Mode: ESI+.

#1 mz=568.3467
[70.0656,999][C4H8N+] [84.0812,73][C5H10N+]
[120.0811,86][C8H10N+] [183.1490,332][C10H19N2O+]
[208.7680,73] [211.1443,290][C11H19N2O2+]
[226.1548,139][C11H20N3O2+] [244.1662,440][C11H22N3O3+]
[319.9270,76] [325.1877,297][C15H25N4O4+]
[341.1801,88] [510.4816,78]
[568.3475,410][precursor]
Best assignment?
C26H46N7O7+; most likely C26H45N7O7 as [M+H]+. No structure assigned. Estimated probability 0.92. It comes off at 1.1 min.
Chance of each structure for C26H45N7O7 [M+H]+: CC(C)CC(NC(=O)C1CCCN1)C(=O)NC(CC(N)=O)C(=O)N1CCCC1C(=O)NC(CCCCN)C(=O)O 0.17 | CCC(C)C(NC(=O)C1CCCN1)C(=O)NC(CC(N)=O)C(=O)N1CCCC1C(=O)NC(CCCCN)C(=O)O (in silico) 0.07 | none of these 0.76

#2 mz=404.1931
[86.0967,101][C5H12N+] [115.0868,138][C5H11N2O+]
[130.0656,40][C9H8N+] [132.0811,75][C9H10N+]
[143.0820,60][C6H11N2O2+] [144.0810,181][C10H10N+]
[159.0920,999][C10H11N2+] [170.0603,92][C11H8NO+]
[187.0868,172][C11H11N2O+] [203.0820,46][C11H11N2O2+]
[245.0925,666][C13H13N2O3+] [246.0955,46]
[258.1246,46][C14H16N3O2+] [262.1188,253][C13H16N3O3+]
Which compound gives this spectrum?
C19H26N5O5+; most likely C19H25N5O5 as [M+H]+. No structure assigned. Likely class: Polypeptides. Estimated probability 0.99. It comes off at 1.6 min.
Chance of each structure for C19H25N5O5 [M+H]+: CC(N)C(=O)NC(C)C(=O)NC(Cc1c[nH]c2ccccc12)C(=O)NCC(=O)O (in silico) 0.22 | none of these 0.78

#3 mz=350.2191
[70.0654,249][C4H8N+] [72.0811,449][C4H10N+]
[84.0811,155][C5H10N+] [86.0967,464][C5H12N+]
[110.0715,608][C5H8N3+] [120.0809,155][C8H10N+]
[164.1185,150][C9H14N3+] [166.0613,400][C7H8N3O2+]
[173.1286,594][C8H17N2O2+] [201.1239,337][C9H17N2O3+]
[220.1087,255][C11H14N3O2+] [237.1351,999][C11H17N4O2+]
[332.2081,198][C17H26N5O2+ (loss of H2O)] [350.2191,638][precursor]
What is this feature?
Best ion formula, uncertain: C17H28N5O3+. Estimated probability 0.74. It comes off at 0.8 min.

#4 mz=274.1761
[70.0655,210][C4H8N+] [72.0812,647][C4H10N+]
[84.0809,240][C5H10N+] [86.0967,999][C5H12N+]
[88.0394,462][C3H6NO2+] [110.0714,376][C5H8N3+]
[115.0868,641][C5H11N2O+] [129.1025,198][C6H13N2O+]
[132.1022,330][C6H14NO2+] [143.0819,390][C6H11N2O2+]
[144.0657,187][C6H10NO3+] [161.0925,226][C6H13N2O3+]
[166.0613,154] [237.1351,288]
What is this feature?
C12H24N3O4+; most likely C12H23N3O4 as [M+H]+. No structure assigned. Estimated probability 0.97. It comes off at 0.8 min.

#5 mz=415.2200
[70.0655,908][C4H8N+] [72.0811,222][C4H10N+]
[84.0811,132][C5H10N+] [86.0966,647][C5H12N+]
[110.0714,78][C5H8N3+] [120.0808,60][C8H10N+]
[129.1029,136][C6H13N2O+] [130.0501,58][C5H8NO3+]
[147.0767,65][C5H11N2O3+] [173.1289,66][C8H17N2O2+]
[187.1080,999][C8H15N2O3+] [201.1234,189][C9H17N2O3+]
[205.1019,57][C16H13+] [215.1399,119][C10H19N2O3+]
Which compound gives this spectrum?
C18H31N4O7+; most likely C18H30N4O7 as [M+H]+. No structure assigned. Estimated probability 0.96. It comes off at 1.2 min.

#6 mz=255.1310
[61.9710,28] [70.0656,238][C4H8N+]
[72.0811,43][C4H10N+] [84.0445,32][C4H6NO+]
[84.0811,34][C5H10N+] [86.0967,175][C5H12N+]
[110.0715,151] [168.0999,63][C7H15NNaO2+ (loss of C3H5NO2)]
[255.1317,999][precursor]
Which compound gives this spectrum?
C10H20N2NaO4+; most likely C10H20N2O4 as [M+Na]+. No structure assigned. Another ion of the same compound would help confirm this. Estimated probability 0.91. It comes off at 1.5 min.

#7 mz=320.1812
[70.0655,407][C4H8N+] [72.0812,360][C4H10N+]
[74.0604,278][C3H8NO+] [84.0446,142][C4H6NO+]
[84.0810,327][C5H10N+] [86.0967,999][C5H12N+]
[98.0603,177][C5H8NO+] [110.0714,388][C5H8N3+]
[116.0708,565][C5H10NO2+] [129.1023,275][C6H13N2O+]
[132.1021,180][C6H14NO2+] [143.0816,415][C6H11N2O2+]
[161.0922,481][C6H13N2O3+] [189.0871,461][C7H13N2O4+]
Best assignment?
C13H26N3O6+; most likely C13H25N3O6 as [M+H]+. No structure assigned. Likely class: Carboxylic acids and derivatives. Estimated probability 0.98. It comes off at 0.6 min.
Chance of each structure for C13H25N3O6 [M+H]+: Ser-Thr-Ile, CCC(C)C(NC(=O)C(NC(=O)C(N)CO)C(C)O)C(=O)O 0.11 | Ser-Thr-Leu, CC(C)CC(NC(=O)C(NC(=O)C(N)CO)C(C)O)C(=O)O 0.09 | none of these 0.80

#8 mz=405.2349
[70.0656,149][C4H8N+] [72.0811,999][C4H10N+]
[74.0603,139][C3H8NO+] [84.0809,154][C5H10N+]
[86.0966,610][C5H12N+] [110.0714,97][C5H8N3+]
[120.0809,133][C8H10N+] [129.1026,187][C6H13N2O+]
[173.1287,770][C8H17N2O2+] [175.1191,122][C6H15N4O2+]
[186.1686,118] [191.1034,98][C7H15N2O4+]
[201.1236,580][C9H17N2O3+] [205.1186,285][C8H17N2O4+]
Which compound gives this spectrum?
C17H33N4O7+; most likely C17H32N4O7 as [M+H]+. No structure assigned. Estimated probability 0.96. It comes off at 1.0 min.
Chance of each structure for C17H32N4O7 [M+H]+: CC(C)CC(NC(=O)C(N)CO)C(=O)NC(C(=O)NC(CO)C(=O)O)C(C)C (in silico) 0.11 | none of these 0.89

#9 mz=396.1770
[70.0655,148][C4H8N+] [72.0812,324][C4H10N+]
[74.0603,111][C3H8NO+] [84.0810,119][C5H10N+]
[86.0966,625][C5H12N+] [102.0551,187][C4H8NO2+]
[120.0809,999][C8H10N+] [129.1024,135][C6H13N2O+]
[131.0817,159][C5H11N2O2+] [136.0760,252][C8H10NO+]
[187.1076,149][C8H15N2O3+] [231.0979,137][C9H15N2O5+]
[249.1247,322][C13H17N2O3+] [277.1188,152][C14H17N2O4+]
Identity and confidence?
C18H26N3O7+; most likely C18H25N3O7 as [M+H]+. No structure assigned. Estimated probability 0.95. It comes off at 0.9 min.
Chance of each structure for C18H25N3O7 [M+H]+: Val-Asp-Tyr, CC(C)C(N)C(=O)NC(CC(=O)O)C(=O)NC(Cc1ccc(O)cc1)C(=O)O 0.49 | none of these 0.51

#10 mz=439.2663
[70.0655,139][C4H8N+] [72.0812,175][C4H10N+]
[84.0447,78][C4H6NO+] [86.0967,194][C5H12N+]
[110.0715,949][C5H8N3+] [120.0810,84][C8H10N+]
[129.1024,83][C6H13N2O+] [136.0757,78][C8H10NO+]
[138.0667,126][C6H8N3O+] [164.1186,285][C9H14N3+]
[192.1137,88][C10H14N3O+] [209.1401,999][C10H17N4O+]
[237.1351,758][C11H17N4O2+] [332.2081,165][C17H26N5O2+]
Identity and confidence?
C20H35N6O5+; most likely C20H34N6O5 as [M+H]+. No structure assigned. Estimated probability 0.98. It comes off at 0.7 min.

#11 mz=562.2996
[70.0655,597][C4H8N+] [84.0810,413][C5H10N+]
[86.0967,282][C5H12N+] [120.0810,362][C8H10N+]
[127.0867,477][C6H11N2O+] [129.1023,446][C6H13N2O+]
[130.0868,233][C6H12NO2+] [147.1129,401][C6H15N2O2+]
[155.0815,247][C7H11N2O2+] [226.1554,239][C11H20N3O2+]
[244.1659,632][C11H22N3O3+] [245.0930,234][C13H13N2O3+]
[301.1869,632][C13H25N4O4+] [562.2994,999][precursor]
What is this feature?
C26H40N7O7+; most likely C26H39N7O7 as [M+H]+. No structure assigned. Estimated probability 0.95. It comes off at 0.6 min.
Chance of each structure for C26H39N7O7 [M+H]+: NCCCCC(NC(=O)C1CCCN1C(=O)CNC(=O)C(Cc1ccccc1)NC(=O)C(N)CC(N)=O)C(=O)O (in silico) 0.23 | none of these 0.77

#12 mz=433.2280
[72.0811,315][C4H10N+] [74.0604,518][C3H8NO+]
[84.0446,259][C4H6NO+] [86.0967,999][C5H12N+]
[110.0714,993][C5H8N3+] [166.0614,482][C7H8N3O2+]
[173.1288,174][C8H17N2O2+] [191.1030,370][C7H15N2O4+]
[197.1289,250][C10H17N2O2+] [215.1395,348][C10H19N2O3+]
[220.1089,208][C11H14N3O2+] [237.1350,547][C11H17N4O2+]
[251.1503,282] [316.1764,429][C15H26NO6+]
Identity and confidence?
C18H33N4O8+; most likely C18H32N4O8 as [M+H]+. No structure assigned. Estimated probability 0.94. It comes off at 0.7 min.

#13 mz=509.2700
[70.0656,597][C4H8N+] [72.0810,98][C4H10N+]
[86.0967,128][C5H12N+] [110.0716,102][C5H8N3+]
[120.0807,102][C8H10N+] [124.0871,404][C6H10N3+]
[129.1021,68][C6H13N2O+] [136.0757,126][C8H10NO+]
[170.0925,999][C7H12N3O2+] [182.0820,68][C9H12NO3+]
[183.1497,232][C10H19N2O+] [281.1245,289][C12H17N4O4+]
[299.1349,290][C12H19N4O5+] [509.2714,266][precursor]
Which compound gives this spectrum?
C23H37N6O7+; most likely C23H36N6O7 as [M+H]+. No structure assigned. Estimated probability 0.93. It comes off at 1.1 min.
Chance of each structure for C23H36N6O7 [M+H]+: CCC(C)C(NC(=O)C1CCCN1)C(=O)NC(CCC(=O)O)C(=O)NC(Cc1cn(C)cn1)C(=O)O (in silico) 0.16 | CC(C)CC(NC(=O)C1CCCN1)C(=O)NC(CCC(=O)O)C(=O)NC(Cc1cn(C)cn1)C(=O)O (in silico) 0.05 | none of these 0.79

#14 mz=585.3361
[60.0561,125] [70.0655,601][C4H8N+]
[110.0715,129][C5H8N3+] [112.0871,262][C5H10N3+]
[157.1088,109][C6H13N4O+] [211.1559,493][C10H19N4O+]
[215.1391,162][C10H19N2O3+] [228.1824,131][C10H22N5O+]
[255.1931,109][C11H23N6O+] [282.1929,163][C13H24N5O2+]
[299.2193,299][C13H27N6O2+] [354.1773,191][C15H24N5O5+]
[371.2045,999][C15H27N6O5+] [585.3350,577][precursor]
Best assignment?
C25H45N8O8+; most likely C25H44N8O8 as [M+H]+. No structure assigned. Estimated probability 0.93. It comes off at 0.7 min.
Chance of each structure for C25H44N8O8 [M+H]+: CC(C)C(NC(=O)C1CCCN1C(=O)C(CC(=O)O)NC(=O)C(NC(=O)C(N)CCCNC(=N)N)C(C)C)C(=O)O (in silico) 0.16 | none of these 0.84

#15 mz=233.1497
[56.9653,103] [60.0449,364][C2H6NO+]
[70.0293,37][C3H4NO+] [72.0812,38][C4H10N+]
[86.0967,899][C5H12N+] [120.0809,140][C8H10N+]
[146.1178,999][C7H16NO2+ (loss of C3H5NO2)] [147.0330,95]
[165.0438,67] [173.1288,436][C8H17N2O2+ (loss of C2H4O2)]
[205.0752,221] [223.0858,100]
[233.1496,110][precursor]
What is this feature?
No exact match. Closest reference: Serylleucine, CC(C)CC(NC(=O)C(N)CO)C(=O)O ([M+H]+ 219.1339), shifted by +14.0157 (+CH2). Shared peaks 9, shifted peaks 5. So [M+H]+ of C10H20N2O4. Suggests one more CH2 (methylated form or homolog). The formula is firmer than the structure. It comes off at 1.4 min.

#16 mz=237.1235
[72.0811,63][C4H10N+] [110.0714,127]
[120.0810,999][C8H10N+] [121.0844,43]
[166.0619,46] [166.0866,916][C9H12NO2+ (loss of C3H5NO)]
[167.0901,41] [191.1184,52][C11H15N2O+ (loss of CH2O2)]
Which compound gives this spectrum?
C12H17N2O3+; most likely C12H16N2O3 as [M+H]+. No structure assigned. Estimated probability 0.98. It comes off at 0.7 min.
Chance of each structure for C12H16N2O3 [M+H]+: Ala-phe, CC(N)C(=O)NC(Cc1ccccc1)C(=O)O 0.30 | none of these 0.70

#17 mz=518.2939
[70.0656,329][C4H8N+] [72.0811,217][C4H10N+]
[84.0448,97][C4H6NO+] [84.0811,97][C5H10N+]
[86.0966,423][C5H12N+] [102.0550,129][C4H8NO2+]
[116.0707,194][C5H10NO2+] [129.1024,119][C6H13N2O+]
[158.0931,139][C6H12N3O2+] [175.1194,490][C6H15N4O2+]
[187.1445,147][C9H19N2O2+] [197.1290,132][C10H17N2O2+]
[203.1031,107][C8H15N2O4+] [518.2947,999][precursor]
Identity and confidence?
C21H40N7O8+; most likely C21H39N7O8 as [M+H]+. No structure assigned. Estimated probability 0.98. It comes off at 0.7 min.
Chance of each structure for C21H39N7O8 [M+H]+: CC(C)CC(N)C(=O)NC(C(=O)NC(CCC(=O)O)C(=O)NC(CCCNC(=N)N)C(=O)O)C(C)O (in silico) 0.12 | CCC(C)C(N)C(=O)NC(C(=O)NC(CCC(=O)O)C(=O)NC(CCCNC(=N)N)C(=O)O)C(C)O (in silico) 0.03 | none of these 0.85

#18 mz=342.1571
[70.0655,205][C4H8N+] [72.0812,78][C4H10N+]
[84.0810,117][C5H10N+] [86.0967,133][C5H12N+]
[110.0714,519][C5H8N3+] [129.1026,68][C6H13N2O+]
[156.0771,999][C6H10N3O2+] [159.0919,189][C10H11N2+]
[170.0605,209][C11H8NO+] [196.0725,60][C8H10N3O3+]
[224.1193,57][C14H14N3+] [324.1452,141][C17H18N5O2+ (loss of H2O)]
[325.1293,224][C17H17N4O3+ (loss of NH3)] [342.1562,121][precursor]
What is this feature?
Ion formula C17H20N5O3+; adduct and structure open. Estimated probability 0.99. It comes off at 0.9 min.

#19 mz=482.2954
[50.9698,53] [54.0563,65]
[70.0655,158][C4H8N+] [72.0808,108][C4H10N+]
[84.0448,113][C4H6NO+] [84.0810,367][C5H10N+]
[86.0966,328][C5H12N+] [110.0715,399][C5H8N3+]
[120.0807,510][C8H10N+] [130.0863,67][C6H12NO2+]
[326.0766,70] [349.2570,490][C17H34N4NaO2+]
[395.2598,72] [482.2965,999][precursor]
Identity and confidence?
C21H41N5NaO6+; most likely C21H41N5O6 as [M+Na]+. No structure assigned. Another ion of the same compound would help confirm this. Estimated probability 0.90. It comes off at 0.9 min.

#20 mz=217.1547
[56.0499,31][C3H6N+] [60.0448,38]
[70.0655,163][C4H8N+] [72.0810,140][C4H10N+]
[84.0447,32] [86.0966,999][C5H12N+]
[104.0706,62][C4H10NO2+] [110.0716,69]
[124.1121,72] [169.1340,103]
[172.1158,34] [194.9439,70]
What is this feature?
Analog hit: H-Leu-Ile-OH | CCC(C)C(NC(=O)C(N)CC(C)C)C(=O)O | [M+H]+ | delta -28.0313 | -C2H4. 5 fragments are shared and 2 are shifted. That gives C10H20N2O3 ([M+H]+). Treat the relationship as a lead only. It comes off at 1.0 min.

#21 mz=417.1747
[70.0656,162][C4H8N+] [72.0811,257][C4H10N+]
[84.0811,108][C5H10N+] [86.0966,492][C5H12N+]
[129.1024,193][C6H13N2O+] [155.0427,96][C4H8N2NaO3+]
[181.0586,82][C6H10N2NaO3+] [188.0681,87][C9H11NNaO2+]
[199.0692,346][C6H12N2NaO4+] [300.1321,77][C14H19N3NaO3+]
[302.1108,85][C13H17N3NaO4+] [328.1266,91][C15H19N3NaO4+ (loss of C3H7NO2)]
[346.1382,688][C15H21N3NaO5+ (loss of C3H5NO)] [417.1750,999][precursor]
What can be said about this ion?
C18H26N4NaO6+; most likely C18H26N4O6 as [M+Na]+. No structure assigned. Estimated probability 0.91. It comes off at 0.9 min.

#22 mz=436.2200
[70.0656,100][C4H8N+] [72.0812,49][C4H10N+]
[84.0445,93][C4H6NO+] [84.0811,43][C5H10N+]
[86.0965,142][C5H12N+] [110.0717,73][C5H8N3+]
[115.0869,91][C5H11N2O+] [120.0810,999][C8H10N+]
[130.0502,299][C5H8NO3+] [147.0767,648][C5H11N2O3+]
[175.1193,57][C6H15N4O2+] [277.1182,46][C14H17N2O4+]
[294.1458,265][C14H20N3O4+] [436.2208,74][precursor]
Identity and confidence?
C20H30N5O6+; most likely C20H29N5O6 as [M+H]+. No structure assigned. Likely class: Polypeptides. Estimated probability 0.99. It comes off at 0.7 min.
Chance of each structure for C20H29N5O6 [M+H]+: CC(N)C(=O)NC(C)C(=O)NC(Cc1ccccc1)C(=O)NC(CCC(N)=O)C(=O)O (in silico) 0.20 | none of these 0.80

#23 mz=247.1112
[60.0812,96][C3H10N+] [72.0811,85][C4H10N+]
[85.0286,999][C4H5O2+] [86.0319,72]
[86.0967,390][C5H12N+] [88.0217,467][C3H6NS+]
[120.0810,192][C8H10N+] [132.1021,413][C6H14NO2+]
[144.1023,64][C7H14NO2+] [162.0553,50]
[187.0968,127] [201.1059,220][C9H17N2OS+ (loss of CH2O2)]
[238.0391,56] [247.1111,128][precursor]
Identity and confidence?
C10H19N2O3S+; most likely C10H18N2O3S as [M+H]+. No structure assigned. Estimated probability 0.96. It comes off at 1.4 min.
Chance of each structure for C10H18N2O3S [M+H]+: 3-methyl-2-(1,3-thiazolidine-4-carbonylamino)pentanoic acid, CCC(C)C(NC(=O)C1CSCN1)C(=O)O 0.18 | 4-methyl-2-(1,3-thiazolidine-4-carbonylamino)pentanoic acid, CC(C)CC(NC(=O)C1CSCN1)C(=O)O 0.03 | none of these 0.79

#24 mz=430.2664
[70.0655,111][C4H8N+] [72.0812,189][C4H10N+]
[84.0444,66][C4H6NO+] [84.0810,86][C5H10N+]
[86.0966,999][C5H12N+] [129.1026,92][C6H13N2O+]
[130.0502,301][C5H8NO3+] [136.0761,47][C8H10NO+]
[143.1182,165][C7H15N2O+] [147.0767,841][C5H11N2O3+]
[157.1339,49][C8H17N2O+] [171.1131,307][C8H15N2O2+]
[260.1607,337][C11H22N3O4+] [284.1973,56][C14H26N3O3+]
What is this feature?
C19H36N5O6+; most likely C19H35N5O6 as [M+H]+. No structure assigned. Estimated probability 0.99. It comes off at 0.9 min.

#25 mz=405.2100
[60.0562,105] [70.0655,226][C4H8N+]
[72.0811,84][C4H10N+] [74.0604,85][C3H8NO+]
[84.0810,81][C5H10N+] [86.0966,216][C5H12N+]
[116.0708,182][C5H10NO2+] [140.0711,83][C7H10NO2+]
[158.0924,133][C6H12N3O2+] [175.1193,700][C6H15N4O2+]
[203.1029,206][C8H15N2O4+] [231.0974,114][C9H15N2O5+]
[361.1847,77] [405.2100,999][precursor]
Which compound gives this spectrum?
C15H29N6O7+; most likely C15H28N6O7 as [M+H]+. No structure assigned. Likely class: Polypeptides. Estimated probability 0.91. It comes off at 0.7 min.
Chance of each structure for C15H28N6O7 [M+H]+: Thr-Glu-Arg, CC(O)C(N)C(=O)NC(CCC(=O)O)C(=O)NC(CCCN=C(N)N)C(=O)O 0.50 | none of these 0.50

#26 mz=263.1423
[56.0500,448][C3H6N+] [61.0112,117][C2H5S+]
[70.0655,65][C4H8N+] [74.0604,53][C3H8NO+]
[86.0967,186][C5H12N+] [104.0530,999][C4H10NS+]
[116.0709,88][C5H10NO2+] [120.0809,114][C8H10N+]
[132.1025,45][C6H14NO2+] [215.1397,80][C10H19N2O3+ (loss of CH4S)]
[238.0395,73] [256.0490,46]
[263.1427,49][precursor]
What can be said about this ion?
C11H23N2O3S+; most likely C11H22N2O3S as [M+H]+. No structure assigned. Estimated probability 0.98. It comes off at 1.4 min.
Chance of each structure for C11H22N2O3S [M+H]+: methionylisoleucine, CCC(C)C(NC(=O)C(N)CCSC)C(=O)O 0.30 | Met-Leu, CSCCC(N)C(=O)NC(CC(C)C)C(=O)O 0.17 | none of these 0.53

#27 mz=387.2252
[70.0656,999][C4H8N+] [72.0812,252][C4H10N+]
[84.0810,751][C5H10N+] [86.0967,437][C5H12N+]
[110.0714,444][C5H8N3+] [129.1024,259][C6H13N2O+]
[141.1025,150][C7H13N2O+] [147.1134,163][C6H15N2O2+]
[169.0974,145][C8H13N2O2+] [171.1126,233][C8H15N2O2+]
[183.1492,130][C10H19N2O+] [199.1077,222][C9H15N2O3+]
[223.1555,123][C11H19N4O+] [244.1654,181][C11H22N3O3+]
Identity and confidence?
C17H31N4O6+; most likely C17H30N4O6 as [M+H]+. No structure assigned. Estimated probability 0.92. It comes off at 0.9 min.

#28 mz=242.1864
[70.0655,186][C4H8N+] [72.0813,52][C4H10N+]
[83.0606,279][C4H7N2+] [84.0447,240][C4H6NO+]
[84.0810,520][C5H10N+] [86.0967,639][C5H12N+]
[129.0660,65][C5H9N2O2+] [129.1024,999][C6H13N2O+]
[132.1022,154][C6H14NO2+] [196.1452,65][C10H18N3O+ (loss of C2H6O)]
[197.1288,170][C10H17N2O2+ (loss of C2H7N)] [197.1661,47][C11H21N2O+ (loss of CH3NO)]
[225.1593,205][C12H21N2O2+ (loss of NH3)] [242.1867,311][precursor]
Best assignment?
Ion formula C12H24N3O2+; adduct and structure open. Estimated probability 0.98. It comes off at 0.9 min.
Chance of each structure: isoleucyl-lysine, CCC(C)C(N)C(=O)NC(CCCCN)C(=O)O as [M+H-H2O]+ 0.09 | 3-(4-aminobutyl)-6-(2-methylpropyl)piperazine-2,5-dione, CC(C)CC1NC(=O)C(CCCCN)NC1=O as [M+H]+ 0.08 | none of these 0.83

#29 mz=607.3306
[72.0811,999][C4H10N+] [74.0602,63][C3H8NO+]
[86.0965,336][C5H12N+] [143.0814,76][C6H11N2O2+]
[161.0924,61][C6H13N2O3+] [171.0765,330][C7H11N2O3+]
[185.1653,68][C10H21N2O+] [187.1442,70][C9H19N2O2+]
[189.0876,87][C7H13N2O4+] [207.0975,68][C7H15N2O5+]
[215.1396,103][C10H19N2O3+] [270.1447,622][C12H20N3O4+]
[288.1552,229][C12H22N3O5+] [302.1714,59][C13H24N3O5+]
Identity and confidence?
C25H47N6O11+; most likely C25H46N6O11 as [M+H]+. No structure assigned. Estimated probability 0.91. It comes off at 1.5 min.

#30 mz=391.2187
[70.0655,249][C4H8N+] [74.0603,339][C3H8NO+]
[84.0446,497][C4H6NO+] [84.0809,268][C5H10N+]
[86.0966,957][C5H12N+] [102.0552,244][C4H8NO2+]
[130.0865,999][C6H12NO2+] [132.1021,456][C6H14NO2+]
[143.1182,362][C7H15N2O+] [157.0975,286][C7H13N2O2+]
[175.1080,640][C7H15N2O3+] [189.1235,442][C8H17N2O3+]
[203.1029,499][C8H15N2O4+] [217.1378,242]
Best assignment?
C16H31N4O7+; most likely C16H30N4O7 as [M+H]+. No structure assigned. Estimated probability 0.96. It comes off at 1.0 min.
Chance of each structure for C16H30N4O7 [M+H]+: CCC(C)C(NC(=O)CNC(=O)C(NC(=O)C(N)C(C)O)C(C)O)C(=O)O (in silico) 0.05 | CC(C)CC(NC(=O)CNC(=O)C(NC(=O)C(N)C(C)O)C(C)O)C(=O)O (in silico) 0.05 | none of these 0.90

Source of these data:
Organism: Mus musculus
Acquired on: Q Exactive
Method: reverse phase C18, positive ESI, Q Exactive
Material: colon
Extract: methanol-water (1:1)
Data set: ABX 3D Mouse Plates 1-16
